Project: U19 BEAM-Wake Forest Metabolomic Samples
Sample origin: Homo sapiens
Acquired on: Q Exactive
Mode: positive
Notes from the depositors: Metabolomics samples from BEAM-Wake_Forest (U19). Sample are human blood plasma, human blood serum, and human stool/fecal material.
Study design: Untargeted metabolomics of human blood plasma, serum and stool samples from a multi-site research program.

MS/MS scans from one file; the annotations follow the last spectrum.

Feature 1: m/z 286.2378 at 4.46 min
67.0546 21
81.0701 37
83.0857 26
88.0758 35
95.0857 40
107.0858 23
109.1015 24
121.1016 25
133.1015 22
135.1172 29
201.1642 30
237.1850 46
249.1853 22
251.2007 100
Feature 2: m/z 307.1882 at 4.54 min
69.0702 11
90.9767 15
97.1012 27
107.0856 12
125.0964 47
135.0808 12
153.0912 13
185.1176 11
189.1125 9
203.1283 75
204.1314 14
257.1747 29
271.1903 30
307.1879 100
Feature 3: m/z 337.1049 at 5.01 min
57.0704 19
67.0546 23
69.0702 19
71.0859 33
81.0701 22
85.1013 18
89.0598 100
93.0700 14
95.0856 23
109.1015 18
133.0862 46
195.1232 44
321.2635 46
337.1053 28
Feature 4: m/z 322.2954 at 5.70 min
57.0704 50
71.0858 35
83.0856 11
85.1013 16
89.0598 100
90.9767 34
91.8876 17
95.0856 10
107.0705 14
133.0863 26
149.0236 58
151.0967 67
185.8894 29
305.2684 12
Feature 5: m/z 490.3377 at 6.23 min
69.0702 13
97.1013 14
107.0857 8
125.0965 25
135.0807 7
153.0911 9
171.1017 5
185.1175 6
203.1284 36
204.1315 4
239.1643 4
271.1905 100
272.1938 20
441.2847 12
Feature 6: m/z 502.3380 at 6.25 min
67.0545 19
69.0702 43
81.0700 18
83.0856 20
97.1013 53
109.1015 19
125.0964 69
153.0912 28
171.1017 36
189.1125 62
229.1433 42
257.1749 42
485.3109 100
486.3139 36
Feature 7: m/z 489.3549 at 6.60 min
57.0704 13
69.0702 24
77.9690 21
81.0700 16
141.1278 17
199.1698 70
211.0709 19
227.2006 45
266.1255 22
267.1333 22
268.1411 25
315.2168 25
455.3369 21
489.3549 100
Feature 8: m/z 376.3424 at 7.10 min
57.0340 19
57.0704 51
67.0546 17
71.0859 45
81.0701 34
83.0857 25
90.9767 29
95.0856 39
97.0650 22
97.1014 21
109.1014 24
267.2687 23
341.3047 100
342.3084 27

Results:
1 (286.2378): Composition C16H32NO3+; not identified further.
Annotated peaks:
m/z 251.2007 C16H27O2+
m/z 237.1850 C15H25O2+
m/z 201.1642 C15H21+
m/z 135.1172 C10H15+
m/z 133.1015 C10H13+
m/z 121.1016 C9H13+
m/z 109.1015 C8H13+
m/z 107.0858 C8H11+
m/z 95.0857 C7H11+
m/z 83.0857 C6H11+
m/z 81.0701 C6H9+
m/z 67.0546 C5H7+
2 (307.1882): Composition C16H28NaO4+; not identified further. Another ion of the same compound would help confirm this.
Annotated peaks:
m/z 307.1879 C16H28NaO4+ precursor
m/z 271.1903 C15H27O4+
m/z 257.1747 C14H25O4+
m/z 203.1283 C10H19O4+
m/z 189.1125 C9H17O4+
m/z 185.1176 C10H17O3+
m/z 153.0912 C9H13O2+
m/z 135.0808 C9H11O+
m/z 125.0964 C8H13O+
m/z 107.0856 C8H11+
m/z 97.1012 C7H13+
m/z 69.0702 C5H9+
3 (337.1049): Composition C18H18NaO5+; not identified further. Another ion of the same compound would help confirm this.
Annotated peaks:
m/z 337.1053 C18H18NaO5+ precursor
m/z 109.1015 C8H13+
m/z 95.0856 C7H11+
m/z 93.0700 C7H9+
m/z 85.1013 C6H13+
m/z 81.0701 C6H9+
m/z 71.0859 C5H11+
m/z 69.0702 C5H9+
m/z 67.0546 C5H7+
m/z 57.0704 C4H9+
4 (322.2954): Ion C17H40NO4+, likely [M+NH4]+ of C17H36O4; structure open. Likely class: Organooxygen compounds.
Possible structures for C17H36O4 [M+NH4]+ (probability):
2-[2-(2-undecoxyethoxy)ethoxy]ethanol, CCCCCCCCCCCOCCOCCOCCO 30%
2-[2-[2-(9-methyldecoxy)ethoxy]ethoxy]ethanol, CC(C)CCCCCCCCOCCOCCOCCO 8%
2-[2-[2-(8-methyldecoxy)ethoxy]ethoxy]ethanol, CCC(C)CCCCCCCOCCOCCOCCO 8%
2-[2-[2-(4-methyldecoxy)ethoxy]ethoxy]ethanol, CCCCCCC(C)CCCOCCOCCOCCO 6%
other 48%
Annotated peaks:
m/z 305.2684 C17H37O4+
m/z 151.0967 C6H15O4+
m/z 107.0705 C4H11O3+
m/z 95.0856 C7H11+
m/z 85.1013 C6H13+
m/z 83.0856 C6H11+
m/z 71.0858 C5H11+
m/z 57.0704 C4H9+
5 (490.3377): Ion C25H48NO8+, likely [M+NH4]+ of C25H44O8; structure open.
Possible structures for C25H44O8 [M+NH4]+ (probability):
COC(=O)CCCCCCCC(=O)OCC(C)(C)COC(=O)CCCCCCCC(=O)OC (in silico) 17%
other 83%
Annotated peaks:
m/z 441.2847 C24H41O7+
m/z 271.1905 C15H27O4+
m/z 203.1284 C10H19O4+
m/z 185.1175 C10H17O3+
m/z 171.1017 C9H15O3+
m/z 153.0911 C9H13O2+
m/z 135.0807 C9H11O+
m/z 125.0965 C8H13O+
m/z 107.0857 C8H11+
m/z 97.1013 C7H13+
m/z 69.0702 C5H9+
6 (502.3380): Ion C26H48NO8+, likely [M+NH4]+ of C26H44O8; structure open.
Annotated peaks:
m/z 485.3109 C26H45O8+
m/z 257.1749 C14H25O4+
m/z 229.1433 C12H21O4+
m/z 189.1125 C9H17O4+
m/z 171.1017 C9H15O3+
m/z 153.0912 C9H13O2+
m/z 125.0964 C8H13O+
m/z 109.1015 C8H13+
m/z 97.1013 C7H13+
m/z 83.0856 C6H11+
m/z 81.0700 C6H9+
m/z 69.0702 C5H9+
m/z 67.0545 C5H7+
7 (489.3549): Composition C28H50NaO5+; not identified further. Another ion of the same compound would help confirm this.
Annotated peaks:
m/z 489.3549 C28H50NaO5+ precursor
m/z 315.2168 C17H31O5+
m/z 227.2006 C14H27O2+
m/z 199.1698 C12H23O2+
m/z 141.1278 C9H17O+
m/z 81.0700 C6H9+
m/z 69.0702 C5H9+
m/z 57.0704 C4H9+
8 (376.3424): Lipid MG 18:0 (C21H42O4, [M+NH4]+); chains and positions are not fixed.
Annotated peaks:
m/z 341.3047 C21H41O3+
m/z 267.2687 C18H35O+
m/z 109.1014 C8H13+
m/z 97.1014 C7H13+
m/z 97.0650 C6H9O+
m/z 95.0856 C7H11+
m/z 83.0857 C6H11+
m/z 81.0701 C6H9+
m/z 71.0859 C5H11+
m/z 67.0546 C5H7+
m/z 57.0704 C4H9+
m/z 57.0340 C3H5O+
